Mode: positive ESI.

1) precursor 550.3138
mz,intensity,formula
60.0813,6,C3H10N+
86.0966,23,C5H12N+
104.1071,100,C5H14NO+
125.0000,8,C2H6O4P+
184.0736,98,C5H15NO4P+
550.3146,8,C26H49NO9P+ (precursor)
Assignment: The ion is C26H49NO9P+. Class: Glycerophospholipids. Estimated probability 0.93. RT 290 s.

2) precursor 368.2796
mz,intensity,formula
60.0449,5,C2H6NO+
67.0547,7,C5H7+
69.0703,5,C5H9+
71.0859,6,C5H11+
79.0545,6,C6H7+
81.0701,8,C6H9+
93.0701,11,C7H9+
95.0857,5,C7H11+
97.1013,5,C7H13+
99.0805,6,C6H11O+
105.0700,4,C8H9+
107.0857,8,C8H11+
109.1014,5,C8H13+
121.1014,5,C9H13+
125.0962,5,C8H13O+
135.1169,5,C10H15+
147.1167,5,C11H15+
149.1328,4,
161.1324,4,C12H17+
259.2057,7,C18H27O+
276.2323,16,C18H30NO+ (loss of C3H8O3)
277.2153,10,
291.2316,12,C19H31O2+ (loss of C2H7NO2)
306.2432,4,
308.2583,100,C19H34NO2+ (loss of C2H4O2)
309.2643,9,
350.2697,7,C21H36NO3+ (loss of H2O)
368.2802,39,C21H38NO4+ (precursor)
Assignment: The ion is C21H38NO4+. Estimated probability 1.00. RT 287 s.

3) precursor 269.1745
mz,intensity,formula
55.0549,9,C4H7+
57.0340,26,C3H5O+
67.0547,69,C5H7+
69.0702,24,C5H9+
79.0545,37,C6H7+
81.0702,100,C6H9+
83.0494,5,C5H7O+
83.0859,23,C6H11+
85.0654,5,C5H9O+
91.0547,20,C7H7+
93.0701,87,C7H9+
95.0493,5,C6H7O+
95.0856,26,C7H11+
97.0648,20,C6H9O+
105.0698,8,C8H9+
107.0857,52,C8H11+
109.0651,5,C7H9O+
111.0807,14,C7H11O+
117.0701,18,C9H9+
121.1013,27,C9H13+
131.0860,15,C10H11+
133.1014,21,C10H13+
135.1171,23,C10H15+
149.1328,65,C11H17+
159.1172,37,C12H15+
177.1272,17,C12H17O+ (loss of C3H8O3)
195.1376,19,C12H19O2+ (loss of C3H6O2)
269.1748,66,C15H25O4+ (precursor)
Assignment: The ion is C15H25O4+. Estimated probability 1.00. RT 277 s.

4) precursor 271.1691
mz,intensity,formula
55.0548,3,
67.0547,8,C5H7+
79.0543,3,
81.0700,4,
84.9600,3,
91.0543,4,
93.0701,3,
105.0335,4,
105.0700,4,
117.0698,9,C9H9+
119.0857,3,
131.0857,4,C10H11+
135.0808,9,C9H11O+
145.0652,3,
145.1017,4,
159.0806,100,C11H11O+
160.0838,4,
173.0963,12,C12H13O+ (loss of C6H10O)
185.0968,4,C13H13O+ (loss of C5H10O)
211.1121,3,
230.8923,9,
248.9028,9,
253.1591,4,C18H21O+ (loss of H2O)
271.1694,32,C18H23O2+ (precursor)
Assignment: The ion is C18H23O2+. Estimated probability 0.99. RT 294 s.

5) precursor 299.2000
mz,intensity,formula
55.0185,7,C3H3O+
55.0549,7,C4H7+
71.0861,7,C5H11+
79.0545,11,C6H7+
81.0702,13,C6H9+
93.0701,10,C7H9+
97.0652,9,C6H9O+
117.0694,7,C9H9+
129.0702,7,C10H9+
143.0856,11,C11H11+
145.1003,7,
155.0858,11,C12H11+
169.1018,22,C13H13+
171.1177,7,C13H15+
183.1170,7,C14H15+
185.0959,7,C13H13O+
197.0968,10,C14H13O+
199.1118,8,C14H15O+
201.1275,12,C14H17O+ (loss of C6H10O)
207.8763,12,
211.1122,8,C15H15O+ (loss of C5H12O)
221.1332,10,C17H17+ (loss of C3H10O2)
225.1285,9,C16H17O+ (loss of C4H10O)
253.1960,8,C19H25+ (loss of CH2O2)
253.8816,8,
281.1547,7,
281.1905,24,C20H25O+ (loss of H2O)
299.2010,100,C20H27O2+ (precursor)
Assignment: The ion is C20H27O2+. Estimated probability 1.00. RT 270 s.

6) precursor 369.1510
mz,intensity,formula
67.0548,8,C5H7+
71.0860,4,
79.0546,72,C6H7+
81.0702,12,C6H9+
91.0544,8,C7H7+
93.0700,7,C7H9+
95.0855,8,C7H11+
99.0810,3,
105.0701,4,
107.0491,4,C7H7O+
107.0857,100,C8H11+
125.0965,3,
133.1013,3,
161.1324,3,
249.1089,4,
276.2050,4,
277.2161,3,
309.1308,63,C14H22NaO6+ (loss of C2H4O2)
310.1340,5,
369.1525,92,C16H26NaO8+ (precursor)
Assignment: C16H26NaO8+; most likely C16H26O8 as [M+Na]+. No structure assigned. Estimated probability 0.93. RT 271 s.
Chance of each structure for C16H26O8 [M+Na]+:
3,6,8-triacetyloxyoctyl acetate, CC(=O)OCCC(CCC(CCOC(C)=O)OC(C)=O)OC(C)=O 36%
[6-acetyloxy-2,5-bis(acetyloxymethyl)hexyl] acetate, CC(=O)OCC(CCC(COC(C)=O)COC(C)=O)COC(C)=O 7%
(3,5,6-triacetyloxy-2-methylheptyl) acetate, CC(=O)OCC(C)C(CC(OC(C)=O)C(C)OC(C)=O)OC(C)=O 6%
other 51%

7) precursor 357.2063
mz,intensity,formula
67.0545,25,C5H7+
79.0545,27,C6H7+
81.0703,35,C6H9+
83.0494,22,C5H7O+
91.0544,22,C7H7+
93.0699,74,C7H9+
95.0857,33,C7H11+
105.0702,32,C8H9+
107.0856,42,C8H11+
109.0648,42,C7H9O+
115.9645,33,
117.0698,23,C9H9+
119.0857,23,C9H11+
129.0701,23,C10H9+
131.0859,38,C10H11+
135.0809,23,C9H11O+
143.0857,22,C11H11+
145.1015,31,C11H13+
147.0804,25,C10H11O+
149.0954,39,C10H13O+
155.0856,33,C12H11+
161.0962,24,C11H13O+
191.1067,27,C12H15O2+
199.1493,27,C15H19+
233.0791,23,
293.1907,28,C21H25O+ (loss of CH2O2 + H2O)
339.1949,29,C22H27O3+ (loss of H2O)
357.2076,100,C22H29O4+ (precursor)
Assignment: The ion is C22H29O4+. Estimated probability 1.00. RT 268 s.

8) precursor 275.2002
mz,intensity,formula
67.0548,6,C5H7+
79.0545,4,C6H7+
81.0700,6,C6H9+
91.0546,6,C7H7+
93.0699,5,C7H9+
95.0855,6,C7H11+
99.0806,4,C6H11O+
105.0702,21,C8H9+
107.0858,7,C8H11+
117.0706,4,C9H9+
119.0856,14,C9H11+
131.0857,13,C10H11+
133.1017,19,C10H13+
143.0864,4,C11H11+
145.1015,11,C11H13+
147.0804,3,C10H11O+
147.1171,32,C11H15+
149.0966,5,C10H13O+
159.1168,9,C12H15+
161.0962,6,C11H13O+
163.1124,4,C11H15O+
179.1069,17,C11H15O2+ (loss of C7H12)
201.1637,11,C15H21+ (loss of C3H6O2)
208.8832,15,
226.8943,13,
252.8731,6,
257.1895,6,C18H25O+ (loss of H2O)
275.2005,100,C18H27O2+ (precursor)
Assignment: The ion is C18H27O2+. Class: Fatty Acyls. Estimated probability 1.00. RT 290 s.

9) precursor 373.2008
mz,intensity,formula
67.0548,12,C5H7+
81.0702,19,C6H9+
91.0546,6,C7H7+
93.0702,15,C7H9+
95.0496,7,C6H7O+
95.0858,6,C7H11+
105.0700,17,C8H9+
107.0493,18,C7H7O+
107.0857,13,C8H11+
109.0650,24,C7H9O+
113.0601,5,C6H9O2+
117.0706,11,C9H9+
119.0858,6,C9H11+
121.0652,6,C8H9O+
129.0700,12,C10H9+
131.0854,14,C10H11+
143.0858,5,C11H11+
145.1019,6,C11H13+
147.0806,6,C10H11O+
149.0963,5,C10H13O+
159.1176,15,C12H15+
169.1018,5,C13H13+
183.1167,6,C14H15+
187.1127,5,C13H15O+
201.1281,7,C14H17O+
355.1907,7,C22H27O4+ (loss of H2O)
355.2653,10,
373.1994,100,C22H29O5+ (precursor)
Assignment: The ion is C22H29O5+. Estimated probability 0.99. RT 280 s.

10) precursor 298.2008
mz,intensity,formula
93.0700,4,C7H9+
95.0857,3,
109.1015,11,C8H13+
119.0857,11,C9H11+
121.1014,4,C9H13+
136.1122,25,C9H14N+
137.0963,12,C9H13O+
147.0805,6,C10H11O+
154.1228,8,C9H16NO+
164.1072,8,C10H14NO+
165.0914,24,C10H13O2+
178.1226,8,C11H16NO+
182.1179,39,C10H16NO2+
183.1020,9,C10H15O3+
196.1329,5,C11H18NO2+
206.1184,7,
224.1285,9,C12H18NO3+ (loss of C4H10O)
238.1805,38,C14H24NO2+ (loss of C2H4O2)
239.1626,5,
256.1910,100,C14H26NO3+ (loss of C2H2O)
257.1938,8,
280.1905,6,C16H26NO3+ (loss of H2O)
298.2016,24,C16H28NO4+ (precursor)
Assignment: Tentative composition C16H28NO4+. Estimated probability 0.81. RT 289 s.

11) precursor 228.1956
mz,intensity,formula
55.0549,13,C4H7+
57.0341,11,C3H5O+
67.0547,64,C5H7+
69.0703,16,C5H9+
81.0701,35,C6H9+
83.0858,25,C6H11+
93.0700,5,C7H9+
95.0858,54,C7H11+
97.0653,4,C6H9O+
97.1017,17,C7H13+
105.0704,4,C8H9+
107.0857,9,C8H11+
109.1015,100,C8H13+
111.0811,10,C7H11O+
119.0859,15,C9H11+
133.1015,17,C10H13+ (loss of C3H13NO2)
137.0964,5,
143.0865,4,
155.1071,9,C9H15O2+ (loss of C4H11N)
159.0810,4,
163.9408,4,
173.1175,19,
175.1347,4,
175.1483,27,C13H19+ (loss of 2 H2O + NH3)
185.1327,4,
193.1591,14,C13H21O+ (loss of H2O + NH3)
210.1860,4,
228.1958,5,C13H26NO2+ (precursor)
Assignment: The ion is C13H26NO2+. Estimated probability 1.00. RT 275 s.

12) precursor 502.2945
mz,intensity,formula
59.0499,10,C3H7O+
60.0815,4,
86.0966,20,C5H12N+
104.1072,81,C5H14NO+
125.0001,4,C2H6O4P+
184.0737,100,C5H15NO4P+
502.2978,8,C25H45NO7P+ (precursor)
Assignment: Fragments are those of a lysophosphatidylcholine. Mass fits LPC 17:4, C25H44NO7P, as [M+H]+. RT 278 s.

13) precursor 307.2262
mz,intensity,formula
67.0547,27,C5H7+
69.0703,26,C5H9+
79.0545,28,C6H7+
81.0701,58,C6H9+
93.0699,35,C7H9+
95.0494,23,C6H7O+
95.0857,31,C7H11+
105.0700,41,C8H9+
107.0493,22,C7H7O+
107.0859,37,C8H11+
109.0649,41,C7H9O+
119.0859,35,C9H11+
121.0651,36,C8H9O+
121.1013,22,C9H13+
131.0856,26,C10H11+
133.1016,32,C10H13+
135.0807,26,C9H11O+
145.1012,25,C11H13+
147.1167,29,C11H15+
149.0965,24,C10H13O+
159.1167,23,C12H15+
163.0757,30,C10H11O2+
163.1119,24,C11H15O+
219.1385,25,C14H19O2+ (loss of C5H12O)
220.9068,23,
233.1534,26,C15H21O2+ (loss of C4H10O)
275.2004,100,C18H27O2+ (loss of CH4O)
289.1794,50,
Assignment: The ion is C19H31O3+. Estimated probability 1.00. RT 294 s.
Chance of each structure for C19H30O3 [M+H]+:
CCC=CCC1C(=O)C=CC1CCCCCCCC(=O)OC 10%
other 90%

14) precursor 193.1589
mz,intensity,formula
58.0656,10,
67.0547,23,C5H7+
79.0546,9,C6H7+
81.0702,36,C6H9+
83.0494,8,C5H7O+
91.0543,21,C7H7+
93.0701,26,C7H9+
95.0492,10,C6H7O+ (loss of C7H14)
95.0857,42,C7H11+ (loss of C6H10O)
97.0651,10,C6H9O+ (loss of C7H12)
105.0701,28,C8H9+ (loss of C5H12O)
107.0858,22,C8H11+ (loss of C5H10O)
109.0650,8,C7H9O+ (loss of C6H12)
109.1014,23,C8H13+ (loss of C5H8O)
111.0806,9,C7H11O+ (loss of C6H10)
111.9686,11,
119.0858,40,C9H11+ (loss of C4H10O)
121.1014,12,C9H13+ (loss of C4H8O)
133.0654,12,
133.1014,50,C10H13+ (loss of C3H8O)
135.0443,41,
135.1171,13,C10H15+ (loss of C3H6O)
146.9743,12,
147.1171,32,C11H15+ (loss of C2H6O)
149.1329,16,C11H17+ (loss of C2H4O)
169.9907,12,
175.1485,82,C13H19+ (loss of H2O)
193.1590,100,C13H21O+ (precursor)
Assignment: The ion is C13H21O+. Estimated probability 1.00. RT 281 s.

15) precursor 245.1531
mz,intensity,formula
57.0341,5,C3H5O+
69.0705,9,C5H9+
81.0704,16,C6H9+
91.0547,9,C7H7+
93.0702,9,C7H9+
95.0861,5,C7H11+
105.0705,21,C8H9+
107.0492,6,C7H7O+
107.0865,6,C8H11+
117.0705,18,C9H9+
119.0865,8,C9H11+
125.0961,8,C8H13O+
129.0704,20,C10H9+
131.0863,19,C10H11+
133.0653,9,C9H9O+
133.1017,5,C10H13+
143.0865,17,C11H11+
145.1017,5,C11H13+
157.1023,19,C12H13+ (loss of C4H8O2)
171.1181,8,
173.1336,16,C13H17+ (loss of C3H4O2)
185.0966,8,C13H13O+ (loss of C3H8O)
185.1335,17,C14H17+ (loss of C2H4O2)
199.1485,12,C15H19+ (loss of CH2O2)
201.1287,20,C14H17O+ (loss of C2H4O)
209.1340,6,
227.1442,27,C16H19O+ (loss of H2O)
245.1543,100,C16H21O2+ (precursor)
Assignment: The ion is C16H21O2+. Estimated probability 1.00. RT 273 s.

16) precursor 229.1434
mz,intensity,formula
55.0549,3,
57.0341,12,C3H5O+
59.0498,3,
67.0547,60,C5H7+
81.0702,8,C6H9+
83.0857,7,C6H11+
93.0701,3,
95.0857,9,C7H11+
109.1014,100,C8H13+
110.1046,4,
111.0807,4,
119.0858,8,C9H11+
137.0964,6,C9H13O+ (loss of C3H8O3)
155.1069,11,C9H15O2+ (loss of C3H6O2)
173.1176,23,C9H17O3+ (loss of C3H4O)
229.1436,31,C12H21O4+ (precursor)
Assignment: C12H21O4+; most likely C12H20O4 as [M+H]+. No structure assigned. Estimated probability 0.96. RT 287 s.

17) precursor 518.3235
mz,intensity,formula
60.0813,6,C3H10N+
86.0967,20,C5H12N+
104.1072,86,C5H14NO+
125.0000,7,C2H6O4P+
184.0736,100,C5H15NO4P+
201.1278,4,
500.3139,4,C26H47NO6P+ (loss of H2O)
518.3254,9,C26H49NO7P+ (precursor)
Assignment: Level 3: LPC 18:3 | C26H48NO7P | [M+H]+. Double-bond position and branching are not determined. RT 286 s.

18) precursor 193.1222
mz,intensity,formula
58.0657,13,
67.0546,13,C5H7+
79.0545,15,C6H7+
81.0338,20,C5H5O+
81.0702,19,C6H9+
91.0546,27,C7H7+
93.0701,15,C7H9+
95.0493,25,C6H7O+ (loss of C6H10O)
95.0857,19,C7H11+ (loss of C5H6O2)
105.0701,34,C8H9+ (loss of C4H8O2)
107.0857,12,C8H11+ (loss of C4H6O2)
109.0650,12,C7H9O+ (loss of C5H8O)
111.9688,18,
111.9844,10,
119.0855,41,C9H11+ (loss of C3H6O2)
123.0441,6,C7H7O2+ (loss of C5H10)
123.0804,6,C8H11O+ (loss of C4H6O)
131.0856,11,C10H11+ (loss of C2H6O2)
133.0649,26,C9H9O+ (loss of C3H8O)
133.1015,100,C10H13+ (loss of C2H4O2)
135.0442,62,C8H7O2+ (loss of C4H10)
137.0597,18,C8H9O2+ (loss of C4H8)
146.9740,24,
147.1173,42,C11H15+ (loss of CH2O2)
169.9903,19,
175.1122,13,C12H15O+ (loss of H2O)
175.1487,20,
193.1226,88,C12H17O2+ (precursor)
Assignment: The ion is C12H17O2+. Estimated probability 1.00. RT 274 s.

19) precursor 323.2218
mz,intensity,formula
57.0341,20,C3H5O+
67.0547,12,C5H7+
79.0545,9,C6H7+
81.0702,22,C6H9+
91.0544,23,C7H7+
93.0702,11,C7H9+
95.0857,28,C7H11+
97.0652,9,C6H9O+
107.0493,21,C7H7O+
107.0857,28,C8H11+
117.0700,11,C9H9+
119.0861,12,C9H11+
121.0652,10,C8H9O+
121.1014,23,C9H13+
131.0856,27,C10H11+
133.1015,20,C10H13+
135.0809,10,C9H11O+
145.1011,25,C11H13+
149.0963,26,C10H13O+
161.0963,11,C11H13O+
171.1171,10,C13H15+
173.1327,10,C13H17+
175.1117,12,C12H15O+
217.1599,19,C15H21O+
255.1737,11,C18H23O+ (loss of CH8O3)
273.1847,47,C18H25O2+ (loss of CH6O2)
291.1951,11,C18H27O3+ (loss of CH4O)
305.2123,100,C19H29O3+ (loss of H2O)
Assignment: The ion is C19H31O4+. Estimated probability 0.95. RT 279 s.

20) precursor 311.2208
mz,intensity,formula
55.0185,37,C3H3O+
55.0549,16,C4H7+
67.0547,4,C5H7+
69.0704,4,C5H9+
71.0499,3,
79.0545,6,C6H7+
81.0702,6,C6H9+
83.0857,16,C6H11+
93.0699,9,C7H9+
95.0858,14,C7H11+
99.0806,3,
105.0701,5,C8H9+
107.0494,4,
107.0859,6,C8H11+
111.0806,100,C7H11O+
121.1014,13,C9H13+
131.0856,5,C10H11+
137.0964,5,C9H13O+
139.1118,10,C9H15O+
149.0966,6,C10H13O+
151.1122,6,C10H15O+
155.1072,3,
161.1334,3,
163.1125,5,C11H15O+
275.2021,6,C18H27O2+ (loss of 2 H2O)
293.2121,27,C18H29O3+ (loss of H2O)
311.2228,23,C18H31O4+ (precursor)
Assignment: The ion is C18H31O4+. Estimated probability 0.99. RT 283 s.

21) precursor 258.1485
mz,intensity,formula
67.0546,5,C5H7+
81.0702,7,C6H9+
95.0857,7,C7H11+
118.0653,9,C8H8N+
130.0652,12,C9H8N+
142.0654,5,C10H8N+
144.0810,4,
145.0525,6,
146.0605,5,C9H8NO+
156.0810,6,C11H10N+
170.0603,3,
170.0967,12,C12H12N+ (loss of C4H8O2)
182.0967,6,C13H12N+ (loss of C3H8O2)
183.1043,4,
184.0758,6,C12H10NO+ (loss of C4H10O)
184.1120,4,
207.8763,3,
212.1435,12,C15H18N+ (loss of CH2O2)
225.8864,3,
240.1386,100,C16H18NO+ (loss of H2O)
241.1420,10,
258.1490,49,C16H20NO2+ (precursor)
Assignment: C16H20NO2+; most likely C16H19NO2 as [M+H]+. No structure assigned. Estimated probability 0.81. RT 295 s.

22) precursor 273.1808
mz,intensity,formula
55.9757,4,
67.0545,8,C5H7+
69.0703,4,
91.0545,7,C7H7+
92.0260,4,
94.1261,4,
95.0852,7,C7H11+
107.0856,5,C8H11+
109.1012,32,C8H13+
119.0855,10,C9H11+
130.8893,5,
131.0855,6,C10H11+
136.1122,89,C9H14N+
154.1233,8,C9H16NO+
157.1015,5,C12H13+
196.1334,100,C11H18NO2+ (loss of C2H7NO2)
199.1114,6,
213.1277,8,
214.1441,21,C11H20NO3+ (loss of C2H5NO)
223.1136,6,
Assignment: C13H25N2O4+; most likely C13H21NO4 as [M+NH4]+. No structure assigned. Estimated probability 0.94. RT 269 s.

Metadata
Sample origin: Mus musculus
Mass spectrometer: Q Exactive
Study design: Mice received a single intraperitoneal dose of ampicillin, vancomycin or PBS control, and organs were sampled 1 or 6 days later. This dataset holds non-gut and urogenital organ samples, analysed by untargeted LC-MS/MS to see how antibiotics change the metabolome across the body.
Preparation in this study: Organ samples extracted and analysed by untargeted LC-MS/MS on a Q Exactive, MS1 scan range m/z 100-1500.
Sex: female
Material: heart
Project: ABX 3D Mouse Plates 22-28
Repository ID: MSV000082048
